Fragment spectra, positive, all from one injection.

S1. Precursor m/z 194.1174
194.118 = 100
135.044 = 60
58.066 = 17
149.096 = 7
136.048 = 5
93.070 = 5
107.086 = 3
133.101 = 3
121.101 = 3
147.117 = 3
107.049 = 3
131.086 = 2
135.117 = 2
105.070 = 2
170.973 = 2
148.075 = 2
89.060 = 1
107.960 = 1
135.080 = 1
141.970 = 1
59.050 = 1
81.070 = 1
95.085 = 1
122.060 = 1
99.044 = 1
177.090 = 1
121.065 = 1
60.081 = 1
The ion is C11H16NO2+. Retention 2.7 min.
Chance of each structure for C11H16NO2 [M]+: 30% (4-carboxyphenyl)methyl-trimethylazanium, C[N+](C)(C)Cc1ccc(C(=O)O)cc1; 70% none of these
Fragment ions: 58.066: C3H8N+ (loss of C8H8O2); 93.070: C7H9+ (loss of C4H7NO2); 107.049: C7H7O+ (loss of C4H9NO); 107.086: C8H11+ (loss of C3H5NO2); 121.101: C9H13+ (loss of C2H3NO2); 133.101: C10H13+ (loss of CH3NO2); 135.044: C8H7O2+ (loss of C3H9N); 149.096: C10H13O+ (loss of CH3NO); 194.118: precursor

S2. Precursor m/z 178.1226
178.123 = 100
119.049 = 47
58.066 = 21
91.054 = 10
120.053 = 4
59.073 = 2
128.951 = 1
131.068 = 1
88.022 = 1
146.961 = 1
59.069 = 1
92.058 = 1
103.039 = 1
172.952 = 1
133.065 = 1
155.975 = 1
The ion is C11H16NO+. Class: Benzene and substituted derivatives. Retention 2.8 min.
Chance of each structure for C11H16NO [M]+: 34% (3-formylphenyl)methyl-trimethylazanium, C[N+](C)(C)Cc1cccc(C=O)c1; 27% (2-formylphenyl)methyl-trimethylazanium, C[N+](C)(C)Cc1ccccc1C=O; 16% trimethyl(phenacyl)azanium, C[N+](C)(C)CC(=O)c1ccccc1; 4% (4-formylphenyl)methyl-trimethylazanium, C[N+](C)(C)Cc1ccc(C=O)cc1; 19% none of these
Fragment ions: 58.066: C3H8N+ (loss of C8H8O); 91.054: C7H7+ (loss of C4H9NO); 119.049: C8H7O+ (loss of C3H9N); 178.123: precursor

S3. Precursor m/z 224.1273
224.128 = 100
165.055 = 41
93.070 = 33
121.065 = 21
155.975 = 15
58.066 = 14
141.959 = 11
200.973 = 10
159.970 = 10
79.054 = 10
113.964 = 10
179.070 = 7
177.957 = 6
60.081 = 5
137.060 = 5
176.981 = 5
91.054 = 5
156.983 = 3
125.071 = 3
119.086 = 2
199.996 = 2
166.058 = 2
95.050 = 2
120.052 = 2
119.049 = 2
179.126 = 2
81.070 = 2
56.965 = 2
The ion is C12H18NO3+. Retention 2.9 min.
Fragment ions: 58.066: C3H8N+ (loss of C9H10O3); 60.081: C3H10N+ (loss of C9H8O3); 79.054: C6H7+ (loss of C6H11NO3); 81.070: C6H9+ (loss of C6H9NO3); 91.054: C7H7+ (loss of C5H11NO3); 93.070: C7H9+ (loss of C5H9NO3); 95.050: C6H7O+ (loss of C6H11NO2); 119.049: C8H7O+ (loss of C4H11NO2); 119.086: C9H11+ (loss of C3H7NO3); 121.065: C8H9O+ (loss of C4H9NO2); 137.060: C8H9O2+ (loss of C4H9NO); 165.055: C9H9O3+ (loss of C3H9N); 179.070: C10H11O3+ (loss of C2H7N); 224.128: precursor

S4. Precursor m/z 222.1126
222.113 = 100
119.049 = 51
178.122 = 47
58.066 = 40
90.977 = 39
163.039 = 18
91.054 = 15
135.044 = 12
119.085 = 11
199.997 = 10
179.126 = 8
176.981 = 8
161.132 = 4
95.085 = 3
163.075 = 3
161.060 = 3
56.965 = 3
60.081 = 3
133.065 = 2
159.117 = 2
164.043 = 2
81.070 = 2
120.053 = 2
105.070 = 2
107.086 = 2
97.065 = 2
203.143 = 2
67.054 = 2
The ion is C12H16NO3+. Retention 2.9 min.
Chance of each structure for C12H16NO3 [M]+: 9% C[N+](C)(C)CC(=O)c1ccc(C(=O)O)cc1 (in silico); 7% C[N+](C)(C)C(C(=O)O)C(=O)c1ccccc1 (in silico); 84% none of these
Fragment ions: 58.066: C3H8N+ (loss of C9H8O3); 60.081: C3H10N+ (loss of C9H6O3); 81.070: C6H9+ (loss of C6H7NO3); 91.054: C7H7+ (loss of C5H9NO3); 95.085: C7H11+ (loss of C5H5NO3); 97.065: C6H9O+ (loss of C6H7NO2); 105.070: C8H9+ (loss of C4H7NO3); 107.086: C8H11+ (loss of C4H5NO3); 119.049: C8H7O+ (loss of C4H9NO2); 119.085: C9H11+ (loss of C3H5NO3); 133.065: C9H9O+ (loss of C3H7NO2); 135.044: C8H7O2+ (loss of C4H9NO); 161.060: C10H9O2+ (loss of C2H7NO); 163.039: C9H7O3+ (loss of C3H9N); 163.075: C10H11O2+ (loss of C2H5NO); 178.122: C11H16NO+ (loss of CO2); 222.113: precursor

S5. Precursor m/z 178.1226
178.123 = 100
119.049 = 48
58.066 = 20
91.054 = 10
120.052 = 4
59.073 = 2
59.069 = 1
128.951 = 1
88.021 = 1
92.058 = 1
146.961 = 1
The ion is C11H16NO+. Class: Benzene and substituted derivatives. Retention 2.9 min.
Chance of each structure for C11H16NO [M]+: 18% (3-formylphenyl)methyl-trimethylazanium, C[N+](C)(C)Cc1cccc(C=O)c1; 18% (2-formylphenyl)methyl-trimethylazanium, C[N+](C)(C)Cc1ccccc1C=O; 16% trimethyl(phenacyl)azanium, C[N+](C)(C)CC(=O)c1ccccc1; 4% (4-formylphenyl)methyl-trimethylazanium, C[N+](C)(C)Cc1ccc(C=O)cc1; 44% none of these
Fragment ions: 58.066: C3H8N+ (loss of C8H8O); 91.054: C7H7+ (loss of C4H9NO); 119.049: C8H7O+ (loss of C3H9N); 178.123: precursor

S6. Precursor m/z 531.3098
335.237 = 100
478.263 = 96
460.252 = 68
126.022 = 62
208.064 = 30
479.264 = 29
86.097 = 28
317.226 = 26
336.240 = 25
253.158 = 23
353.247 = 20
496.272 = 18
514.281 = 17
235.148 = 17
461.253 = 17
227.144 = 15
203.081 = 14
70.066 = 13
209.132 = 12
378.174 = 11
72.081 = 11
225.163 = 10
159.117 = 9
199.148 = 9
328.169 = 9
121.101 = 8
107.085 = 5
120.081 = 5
C26H47N2O7S+; most likely C26H43NO7S as [M+NH4]+. No structure assigned. Class: Steroids and steroid derivatives. Retention 3.0 min.
Chance of each structure for C26H43NO7S [M+NH4]+: 44% 7-oxo-taurodeoxycholate, CC(CCC(=O)NCCS(=O)(=O)O)C1CCC2C3C(=O)CC4CC(O)CCC4(C)C3CC(O)C12C; 56% none of these
Fragment ions: 70.066: C4H8N+; 72.081: C4H10N+; 86.097: C5H12N+; 107.085: C8H11+; 120.081: C8H10N+; 121.101: C9H13+; 126.022: C2H8NO3S+; 159.117: C12H15+; 199.148: C15H19+; 203.081: C11H11N2O2+; 208.064: C7H14NO4S+; 225.163: C17H21+; 227.144: C16H19O+; 460.252: C26H38NO4S+ (loss of H9NO3); 478.263: C26H40NO5S+ (loss of 2 H2O + NH3); 496.272: C26H42NO6S+ (loss of H2O + NH3); 514.281: C26H44NO7S+ (loss of NH3)

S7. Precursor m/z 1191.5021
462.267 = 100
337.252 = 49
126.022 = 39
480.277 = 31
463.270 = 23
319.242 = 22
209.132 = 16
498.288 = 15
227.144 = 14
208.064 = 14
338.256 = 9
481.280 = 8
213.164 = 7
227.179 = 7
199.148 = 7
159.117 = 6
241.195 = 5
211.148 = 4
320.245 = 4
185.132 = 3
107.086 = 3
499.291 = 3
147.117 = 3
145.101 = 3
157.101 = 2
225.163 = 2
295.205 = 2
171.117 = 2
No confident match or formula. Retention 3.1 min.

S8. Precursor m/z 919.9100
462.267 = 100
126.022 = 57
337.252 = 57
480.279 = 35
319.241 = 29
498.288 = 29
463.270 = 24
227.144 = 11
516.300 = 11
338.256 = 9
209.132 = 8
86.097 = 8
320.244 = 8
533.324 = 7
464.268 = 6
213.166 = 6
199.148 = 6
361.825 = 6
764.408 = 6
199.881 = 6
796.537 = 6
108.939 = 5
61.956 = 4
Unknown. Retention 3.1 min.

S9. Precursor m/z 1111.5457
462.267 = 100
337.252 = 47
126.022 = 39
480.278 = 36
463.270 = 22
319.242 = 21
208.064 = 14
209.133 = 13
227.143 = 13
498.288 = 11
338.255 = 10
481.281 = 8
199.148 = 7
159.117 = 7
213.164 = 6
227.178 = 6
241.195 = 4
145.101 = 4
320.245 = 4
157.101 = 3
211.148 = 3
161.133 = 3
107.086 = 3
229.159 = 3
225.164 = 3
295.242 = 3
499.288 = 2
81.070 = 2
No confident match or formula. Retention 3.1 min.

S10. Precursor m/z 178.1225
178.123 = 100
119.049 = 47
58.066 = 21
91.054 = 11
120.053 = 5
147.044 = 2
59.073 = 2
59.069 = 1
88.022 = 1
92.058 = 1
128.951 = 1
The ion is C11H16NO+. Class: Benzene and substituted derivatives. Retention 3.3 min.
Chance of each structure for C11H16NO [M]+: 34% (3-formylphenyl)methyl-trimethylazanium, C[N+](C)(C)Cc1cccc(C=O)c1; 27% (2-formylphenyl)methyl-trimethylazanium, C[N+](C)(C)Cc1ccccc1C=O; 16% trimethyl(phenacyl)azanium, C[N+](C)(C)CC(=O)c1ccccc1; 4% (4-formylphenyl)methyl-trimethylazanium, C[N+](C)(C)Cc1ccc(C=O)cc1; 19% none of these
Fragment ions: 58.066: C3H8N+ (loss of C8H8O); 91.054: C7H7+ (loss of C4H9NO); 119.049: C8H7O+ (loss of C3H9N); 178.123: precursor

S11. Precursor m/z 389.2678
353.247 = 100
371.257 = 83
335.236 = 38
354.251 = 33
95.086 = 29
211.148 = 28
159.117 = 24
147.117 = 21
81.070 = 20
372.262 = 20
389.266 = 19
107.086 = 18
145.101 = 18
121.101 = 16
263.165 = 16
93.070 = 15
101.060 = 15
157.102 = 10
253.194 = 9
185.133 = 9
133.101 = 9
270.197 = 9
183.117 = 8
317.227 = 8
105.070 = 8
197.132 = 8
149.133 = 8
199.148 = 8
The ion is C24H37O4+. Retention 3.4 min.
Fragment ions: 81.070: C6H9+; 93.070: C7H9+; 95.086: C7H11+; 101.060: C5H9O2+; 105.070: C8H9+; 107.086: C8H11+; 121.101: C9H13+; 133.101: C10H13+; 145.101: C11H13+; 147.117: C11H15+; 149.133: C11H17+; 157.102: C12H13+; 159.117: C12H15+; 183.117: C14H15+; 185.133: C14H17+; 197.132: C15H17+ (loss of C9H20O4); 199.148: C15H19+ (loss of C9H18O4); 211.148: C16H19+ (loss of C8H18O4); 253.194: C19H25+ (loss of C5H12O4); 263.165: C16H23O3+ (loss of C8H14O); 317.227: C24H29+ (loss of H8O4); 335.236: C24H31O+ (loss of 3 H2O); 353.247: C24H33O2+ (loss of 2 H2O); 371.257: C24H35O3+ (loss of H2O); 389.266: precursor

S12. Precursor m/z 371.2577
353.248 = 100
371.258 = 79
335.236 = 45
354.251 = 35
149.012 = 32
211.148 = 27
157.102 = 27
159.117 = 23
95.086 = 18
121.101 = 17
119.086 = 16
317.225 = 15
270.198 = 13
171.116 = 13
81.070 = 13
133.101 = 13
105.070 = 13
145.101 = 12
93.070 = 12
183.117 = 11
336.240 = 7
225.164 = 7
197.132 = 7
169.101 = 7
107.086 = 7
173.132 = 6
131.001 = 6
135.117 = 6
The ion is C24H35O3+. Class: Steroids and steroid derivatives. Retention 3.4 min.
Fragment ions: 81.070: C6H9+; 93.070: C7H9+; 95.086: C7H11+; 105.070: C8H9+; 107.086: C8H11+; 119.086: C9H11+; 121.101: C9H13+; 133.101: C10H13+; 135.117: C10H15+; 145.101: C11H13+; 157.102: C12H13+; 159.117: C12H15+; 169.101: C13H13+; 171.116: C13H15+; 173.132: C13H17+ (loss of C11H18O3); 183.117: C14H15+ (loss of C10H20O3); 197.132: C15H17+ (loss of C9H18O3); 211.148: C16H19+ (loss of C8H16O3); 225.164: C17H21+ (loss of C7H14O3); 270.198: C19H26O+•; 317.225: C24H29+ (loss of 3 H2O); 335.236: C24H31O+ (loss of 2 H2O); 353.248: C24H33O2+ (loss of H2O); 371.258: precursor

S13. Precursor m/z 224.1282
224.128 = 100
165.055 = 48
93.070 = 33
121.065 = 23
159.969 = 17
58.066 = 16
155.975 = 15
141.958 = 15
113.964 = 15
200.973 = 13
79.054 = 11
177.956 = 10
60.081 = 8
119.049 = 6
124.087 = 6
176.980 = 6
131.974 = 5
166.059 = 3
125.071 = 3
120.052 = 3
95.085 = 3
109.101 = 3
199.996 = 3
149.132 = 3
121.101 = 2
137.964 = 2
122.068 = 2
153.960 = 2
The ion is C12H18NO3+. Retention 3.4 min.
Fragment ions: 58.066: C3H8N+ (loss of C9H10O3); 60.081: C3H10N+ (loss of C9H8O3); 79.054: C6H7+ (loss of C6H11NO3); 93.070: C7H9+ (loss of C5H9NO3); 95.085: C7H11+ (loss of C5H7NO3); 109.101: C8H13+ (loss of C4H5NO3); 119.049: C8H7O+ (loss of C4H11NO2); 121.065: C8H9O+ (loss of C4H9NO2); 121.101: C9H13+ (loss of C3H5NO3); 149.132: C11H17+ (loss of CHNO3); 165.055: C9H9O3+ (loss of C3H9N); 224.128: precursor

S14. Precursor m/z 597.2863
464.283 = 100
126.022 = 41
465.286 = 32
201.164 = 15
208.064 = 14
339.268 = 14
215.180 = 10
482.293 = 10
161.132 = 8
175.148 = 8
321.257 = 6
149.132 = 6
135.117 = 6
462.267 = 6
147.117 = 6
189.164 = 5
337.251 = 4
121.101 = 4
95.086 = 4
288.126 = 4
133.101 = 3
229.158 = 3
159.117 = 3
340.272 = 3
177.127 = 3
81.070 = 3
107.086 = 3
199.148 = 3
[M+NH4]+ of C26H45NO9S2: Taurochenodeoxycholic acid 3-sulfate, CC(CCC(=O)NCCS(=O)(=O)O)C1CCC2C3C(O)CC4CC(OS(=O)(=O)O)CCC4(C)C3CCC12C, or an isomer much like it. Class: Steroids and steroid derivatives. Retention 3.5 min.
Chance of each structure for C26H45NO9S2 [M+NH4]+: 38% Taurochenodeoxycholic acid 3-sulfate, CC(CCC(=O)NCCS(=O)(=O)O)C1CCC2C3C(O)CC4CC(OS(=O)(=O)O)CCC4(C)C3CCC12C; 12% Taurochenodeoxycholic acid 7-sulfate, CC(CCC(=O)NCCS(=O)(=O)O)C1CCC2C3C(OS(=O)(=O)O)CC4CC(O)CCC4(C)C3CCC12C; 9% taurodeoxycholic acid 3-sulfate, CC(CCC(=O)NCCS(=O)(=O)O)C1CCC2C3CCC4CC(OS(=O)(=O)O)CCC4(C)C3CC(O)C12C; 41% none of these
Fragment ions: 121.101: C9H13+; 126.022: C2H8NO3S+; 135.117: C10H15+; 147.117: C11H15+; 149.132: C11H17+; 161.132: C12H17+; 175.148: C13H19+; 189.164: C14H21+; 201.164: C15H21+; 208.064: C7H14NO4S+; 215.180: C16H23+; 339.268: C24H35O+

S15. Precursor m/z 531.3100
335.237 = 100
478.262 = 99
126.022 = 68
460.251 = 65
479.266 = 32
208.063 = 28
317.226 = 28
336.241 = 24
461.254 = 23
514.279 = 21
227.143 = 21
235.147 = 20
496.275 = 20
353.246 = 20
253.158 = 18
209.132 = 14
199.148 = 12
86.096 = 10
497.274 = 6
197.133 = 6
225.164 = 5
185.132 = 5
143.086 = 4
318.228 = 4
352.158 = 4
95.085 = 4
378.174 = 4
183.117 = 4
C26H47N2O7S+; most likely C26H43NO7S as [M+NH4]+. No structure assigned. Class: Steroids and steroid derivatives. Retention 3.5 min.
Chance of each structure for C26H43NO7S [M+NH4]+: 44% 7-oxo-taurodeoxycholate, CC(CCC(=O)NCCS(=O)(=O)O)C1CCC2C3C(=O)CC4CC(O)CCC4(C)C3CC(O)C12C; 56% none of these
Fragment ions: 86.096: C5H12N+; 126.022: C2H8NO3S+; 185.132: C14H17+; 197.133: C15H17+; 199.148: C15H19+; 208.063: C7H14NO4S+; 225.164: C17H21+; 227.143: C16H19O+; 460.251: C26H38NO4S+ (loss of H9NO3); 478.262: C26H40NO5S+ (loss of 2 H2O + NH3); 496.275: C26H42NO6S+ (loss of H2O + NH3)

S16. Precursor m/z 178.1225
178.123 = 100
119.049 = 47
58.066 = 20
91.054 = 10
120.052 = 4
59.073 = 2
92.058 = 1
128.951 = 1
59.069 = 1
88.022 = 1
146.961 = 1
The ion is C11H16NO+. Class: Benzene and substituted derivatives. Retention 3.5 min.
Chance of each structure for C11H16NO [M]+: 34% (3-formylphenyl)methyl-trimethylazanium, C[N+](C)(C)Cc1cccc(C=O)c1; 27% (2-formylphenyl)methyl-trimethylazanium, C[N+](C)(C)Cc1ccccc1C=O; 16% trimethyl(phenacyl)azanium, C[N+](C)(C)CC(=O)c1ccccc1; 4% (4-formylphenyl)methyl-trimethylazanium, C[N+](C)(C)Cc1ccc(C=O)cc1; 19% none of these
Fragment ions: 58.066: C3H8N+ (loss of C8H8O); 91.054: C7H7+ (loss of C4H9NO); 119.049: C8H7O+ (loss of C3H9N); 178.123: precursor

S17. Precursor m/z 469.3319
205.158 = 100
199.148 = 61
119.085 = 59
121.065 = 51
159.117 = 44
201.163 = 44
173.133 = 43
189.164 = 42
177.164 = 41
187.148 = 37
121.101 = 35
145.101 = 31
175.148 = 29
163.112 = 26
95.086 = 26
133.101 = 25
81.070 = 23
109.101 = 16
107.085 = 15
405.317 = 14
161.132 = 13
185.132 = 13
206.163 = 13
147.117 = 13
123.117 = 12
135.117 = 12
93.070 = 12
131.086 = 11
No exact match. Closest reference: Asiatic Acid, CC1CCC2(C(=O)O)CCC3(C)C(=CCC4C5(C)CC(O)C(O)C(C)(CO)C5CCC43C)C2C1C ([M+H-H2O]+ 471.3469), shifted by -2.0157 (-H2). 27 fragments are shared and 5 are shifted. That gives C30H45O4+. The link is tentative. Retention 3.5 min.
Fragment ions: 81.070: C6H9+; 93.070: C7H9+; 95.086: C7H11+; 107.085: C8H11+; 109.101: C8H13+; 119.085: C9H11+; 121.101: C9H13+; 131.086: C10H11+; 133.101: C10H13+; 135.117: C10H15+; 145.101: C11H13+; 147.117: C11H15+; 159.117: C12H15+; 161.132: C12H17+; 173.133: C13H17+; 175.148: C13H19+; 177.164: C13H21+; 185.132: C14H17+; 187.148: C14H19+; 189.164: C14H21+; 199.148: C15H19+; 201.163: C15H21+; 205.158: C14H21O+; 405.317: C29H41O+ (loss of CH2O2 + H2O)

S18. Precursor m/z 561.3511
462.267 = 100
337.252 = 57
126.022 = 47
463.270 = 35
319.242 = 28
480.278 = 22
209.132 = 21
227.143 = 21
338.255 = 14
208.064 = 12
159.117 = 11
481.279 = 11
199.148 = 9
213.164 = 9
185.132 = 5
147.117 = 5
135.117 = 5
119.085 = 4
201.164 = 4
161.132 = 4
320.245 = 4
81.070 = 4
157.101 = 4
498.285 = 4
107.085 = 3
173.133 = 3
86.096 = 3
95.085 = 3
No confident match or formula. Retention 3.5 min.

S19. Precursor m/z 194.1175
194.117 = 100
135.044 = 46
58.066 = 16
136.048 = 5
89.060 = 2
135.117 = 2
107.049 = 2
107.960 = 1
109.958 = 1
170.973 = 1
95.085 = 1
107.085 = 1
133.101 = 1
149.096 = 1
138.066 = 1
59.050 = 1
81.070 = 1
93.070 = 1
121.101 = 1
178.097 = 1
The ion is C11H16NO2+. Retention 3.6 min.
Chance of each structure for C11H16NO2 [M]+: 30% (4-carboxyphenyl)methyl-trimethylazanium, C[N+](C)(C)Cc1ccc(C(=O)O)cc1; 70% none of these
Fragment ions: 58.066: C3H8N+ (loss of C8H8O2); 135.044: C8H7O2+ (loss of C3H9N); 135.117: C10H15+ (loss of CHNO2); 194.117: precursor

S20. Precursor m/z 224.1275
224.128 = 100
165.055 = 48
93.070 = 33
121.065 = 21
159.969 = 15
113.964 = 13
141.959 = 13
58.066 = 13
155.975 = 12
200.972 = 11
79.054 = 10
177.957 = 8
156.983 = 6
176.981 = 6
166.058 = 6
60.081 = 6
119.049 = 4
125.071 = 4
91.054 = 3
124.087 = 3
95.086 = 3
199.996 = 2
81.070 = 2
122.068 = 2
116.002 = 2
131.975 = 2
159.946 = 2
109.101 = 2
The ion is C12H18NO3+. Retention 3.6 min.
Fragment ions: 58.066: C3H8N+ (loss of C9H10O3); 60.081: C3H10N+ (loss of C9H8O3); 79.054: C6H7+ (loss of C6H11NO3); 81.070: C6H9+ (loss of C6H9NO3); 91.054: C7H7+ (loss of C5H11NO3); 93.070: C7H9+ (loss of C5H9NO3); 95.086: C7H11+ (loss of C5H7NO3); 119.049: C8H7O+ (loss of C4H11NO2); 121.065: C8H9O+ (loss of C4H9NO2); 165.055: C9H9O3+ (loss of C3H9N); 224.128: precursor

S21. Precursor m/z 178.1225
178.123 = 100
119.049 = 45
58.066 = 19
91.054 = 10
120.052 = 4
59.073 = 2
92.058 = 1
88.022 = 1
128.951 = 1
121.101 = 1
The ion is C11H16NO+. Class: Benzene and substituted derivatives. Retention 3.7 min.
Chance of each structure for C11H16NO [M]+: 34% (3-formylphenyl)methyl-trimethylazanium, C[N+](C)(C)Cc1cccc(C=O)c1; 27% (2-formylphenyl)methyl-trimethylazanium, C[N+](C)(C)Cc1ccccc1C=O; 16% trimethyl(phenacyl)azanium, C[N+](C)(C)CC(=O)c1ccccc1; 4% (4-formylphenyl)methyl-trimethylazanium, C[N+](C)(C)Cc1ccc(C=O)cc1; 19% none of these
Fragment ions: 58.066: C3H8N+ (loss of C8H8O); 91.054: C7H7+ (loss of C4H9NO); 119.049: C8H7O+ (loss of C3H9N); 178.123: precursor

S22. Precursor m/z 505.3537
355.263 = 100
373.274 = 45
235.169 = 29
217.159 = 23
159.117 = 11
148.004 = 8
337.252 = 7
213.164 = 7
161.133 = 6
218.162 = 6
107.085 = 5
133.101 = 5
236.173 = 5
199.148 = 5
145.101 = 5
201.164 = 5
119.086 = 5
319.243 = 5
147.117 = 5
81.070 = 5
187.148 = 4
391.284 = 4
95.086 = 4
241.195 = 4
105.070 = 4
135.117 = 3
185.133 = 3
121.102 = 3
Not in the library, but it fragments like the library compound (CC(CCC(=O)OCC=CCO)C1CCC2C3C(=O)CC4CC(O)CCC4(C)C3CCC12C) offset by +44.0262 = +C2H4O. 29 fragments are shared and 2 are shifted. Likely C30H48O6, observed as [M+H]+. Treat the relationship as a lead only. Retention 3.7 min.
Fragment ions: 95.086: C7H11+; 105.070: C8H9+; 107.085: C8H11+; 119.086: C9H11+; 121.102: C9H13+; 133.101: C10H13+; 135.117: C10H15+; 145.101: C11H13+; 147.117: C11H15+; 159.117: C12H15+; 161.133: C12H17+; 185.133: C14H17+; 187.148: C14H19+; 199.148: C15H19+; 201.164: C15H21+; 213.164: C16H21+; 217.159: C15H21O+; 235.169: C15H23O2+; 241.195: C18H25+; 355.263: C24H35O2+ (loss of C6H14O4); 373.274: C24H37O3+ (loss of C6H12O3); 391.284: C24H39O4+ (loss of C6H10O2)

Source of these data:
Species: Mus musculus
MS platform: Q Exactive
Preparation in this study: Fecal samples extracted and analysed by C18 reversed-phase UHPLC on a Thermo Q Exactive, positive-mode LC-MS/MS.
Latitude and longitude as deposited: 42.06 N, 87.67 W
Treatment: sleep disruption
Strain: C57BL/6N
Time: before sleep disruption
Medium: high-fat diet
Material: feces
Method: C18 RP UHPLC, Q Exactive, positive mode
Project: ONR MouseStudy
